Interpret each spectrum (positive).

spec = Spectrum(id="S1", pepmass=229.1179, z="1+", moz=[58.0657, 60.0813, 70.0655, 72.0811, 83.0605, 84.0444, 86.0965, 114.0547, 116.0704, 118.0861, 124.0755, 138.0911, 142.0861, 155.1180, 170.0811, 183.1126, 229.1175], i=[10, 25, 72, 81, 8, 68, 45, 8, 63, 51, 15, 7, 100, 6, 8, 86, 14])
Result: Ion formula C10H17N2O4+; adduct and structure open. Likely class: Carboxylic acids and derivatives. Confidence 1.00. tR 86 s. CE 30.
Peaks:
- 229.1175 = precursor
- 183.1126 = C9H15N2O2+ (loss of CH2O2)
- 170.0811 = C8H12NO3+ (loss of C2H5NO)
- 155.1180 = C8H15N2O+ (loss of C2H2O3)
- 142.0861 = C7H12NO2+ (loss of C3H5NO2)
- 138.0911 = C8H12NO+ (loss of C2H5NO3)
- 124.0755 = C7H10NO+
- 118.0861 = C5H12NO2+
- 116.0704 = C5H10NO2+
- 114.0547 = C5H8NO2+
- 86.0965 = C5H12N+
- 84.0444 = C4H6NO+
- 83.0605 = C4H7N2+
- 72.0811 = C4H10N+
- 70.0655 = C4H8N+
- 60.0813 = C3H10N+
- 58.0657 = C3H8N+

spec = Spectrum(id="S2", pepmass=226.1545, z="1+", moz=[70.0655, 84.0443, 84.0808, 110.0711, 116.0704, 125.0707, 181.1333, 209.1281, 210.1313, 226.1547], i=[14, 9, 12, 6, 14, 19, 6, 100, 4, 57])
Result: Ion formula C11H20N3O2+; adduct and structure open. Confidence 0.95. tR 86 s. CE 30.
Peaks:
- 226.1547 = precursor
- 209.1281 = C11H17N2O2+ (loss of NH3)
- 181.1333 = C10H17N2O+ (loss of CH3NO)
- 125.0707 = C6H9N2O+
- 116.0704 = C5H10NO2+
- 110.0711 = C5H8N3+
- 84.0808 = C5H10N+
- 84.0443 = C4H6NO+
- 70.0655 = C4H8N+

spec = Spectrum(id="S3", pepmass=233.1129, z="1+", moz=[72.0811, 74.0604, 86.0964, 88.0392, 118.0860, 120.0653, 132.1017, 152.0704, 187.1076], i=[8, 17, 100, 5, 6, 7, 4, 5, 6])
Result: Likely formula C9H16N2O5 ([M+H]+, ion C9H17N2O5+). Confidence 0.95. tR 86 s. CE 30.
Peaks:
- 187.1076 = C8H15N2O3+ (loss of CH2O2)
- 152.0704 = C8H10NO2+ (loss of CH7NO3)
- 132.1017 = C6H14NO2+
- 120.0653 = C4H10NO3+
- 118.0860 = C5H12NO2+
- 88.0392 = C3H6NO2+
- 86.0964 = C5H12N+
- 74.0604 = C3H8NO+
- 72.0811 = C4H10N+
Ranked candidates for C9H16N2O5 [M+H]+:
- Aspartyl-Valine, CC(C)C(NC(=O)C(N)CC(=O)O)C(=O)O: 18%
- something else: 82%

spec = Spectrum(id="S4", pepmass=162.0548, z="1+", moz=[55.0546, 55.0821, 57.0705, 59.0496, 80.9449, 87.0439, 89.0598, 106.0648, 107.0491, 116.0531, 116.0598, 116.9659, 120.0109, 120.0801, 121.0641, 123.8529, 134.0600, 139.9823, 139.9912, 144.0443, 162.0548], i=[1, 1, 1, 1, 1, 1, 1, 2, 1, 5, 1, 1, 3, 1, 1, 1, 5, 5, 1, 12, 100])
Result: Likely formula C9H7NO2 ([M+H]+, ion C9H8NO2+). Confidence 0.91. tR 87 s. CE 30.
Peaks:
- 162.0548 = precursor
- 144.0443 = C9H6NO+ (loss of H2O)
- 134.0600 = C8H8NO+ (loss of CO)
- 107.0491 = C7H7O+ (loss of C2HNO)
- 106.0648 = C7H8N+ (loss of C2O2)

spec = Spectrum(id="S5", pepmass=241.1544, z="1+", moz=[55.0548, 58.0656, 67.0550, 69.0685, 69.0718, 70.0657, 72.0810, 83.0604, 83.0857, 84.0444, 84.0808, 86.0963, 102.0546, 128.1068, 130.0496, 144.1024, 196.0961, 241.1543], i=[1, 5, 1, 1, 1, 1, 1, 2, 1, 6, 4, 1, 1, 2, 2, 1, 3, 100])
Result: Ion formula C12H21N2O3+; adduct and structure open. Confidence 0.98. tR 85 s. CE 30.
Peaks:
- 241.1543 = precursor
- 196.0961 = C10H14NO3+ (loss of C2H7N)
- 144.1024 = C7H14NO2+ (loss of C5H7NO)
- 130.0496 = C5H8NO3+
- 128.1068 = C7H14NO+
- 102.0546 = C4H8NO2+
- 86.0963 = C5H12N+
- 84.0808 = C5H10N+
- 84.0444 = C4H6NO+
- 83.0857 = C6H11+
- 83.0604 = C4H7N2+
- 72.0810 = C4H10N+
- 70.0657 = C4H8N+
- 67.0550 = C5H7+
- 58.0656 = C3H8N+
- 55.0548 = C4H7+

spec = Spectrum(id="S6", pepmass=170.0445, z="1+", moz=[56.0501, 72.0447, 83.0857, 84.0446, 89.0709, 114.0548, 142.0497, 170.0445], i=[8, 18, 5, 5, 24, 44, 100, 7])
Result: Ion formula C7H8NO4+; adduct and structure open. Confidence 1.00. tR 88 s. CE 30.
Peaks:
- 170.0445 = precursor
- 142.0497 = C6H8NO3+ (loss of CO)
- 114.0548 = C5H8NO2+ (loss of C2O2)
- 84.0446 = C4H6NO+ (loss of C3H2O3)
- 72.0447 = C3H6NO+ (loss of C4H2O3)
- 56.0501 = C3H6N+

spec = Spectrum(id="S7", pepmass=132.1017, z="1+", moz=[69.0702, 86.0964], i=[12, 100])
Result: Likely formula C6H13NO2 ([M+H]+, ion C6H14NO2+). Confidence 0.94. tR 84 s. CE 30.
Peaks:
- 86.0964 = C5H12N+ (loss of CH2O2)
- 69.0702 = C5H9+ (loss of CH5NO2)
Ranked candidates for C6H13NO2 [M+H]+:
- Leucine, CC(C)CC(N)C(=O)O: 31%
- Isoleucine, CCC(C)C(N)C(=O)O: 5%
- something else: 64%

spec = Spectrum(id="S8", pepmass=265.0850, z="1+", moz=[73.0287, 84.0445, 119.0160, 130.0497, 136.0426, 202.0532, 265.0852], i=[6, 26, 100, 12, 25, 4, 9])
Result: Ion formula C9H17N2O5S+; adduct and structure open. Confidence 1.00. tR 83 s. CE 30.
Peaks:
- 265.0852 = precursor
- 202.0532 = C8H12NO3S+ (loss of CH5NO2)
- 136.0426 = C4H10NO2S+
- 130.0497 = C5H8NO3+
- 119.0160 = C4H7O2S+
- 84.0445 = C4H6NO+
- 73.0287 = C3H5O2+

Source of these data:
Acquired on: Thermo Scientific Q Exactive Plus
Repository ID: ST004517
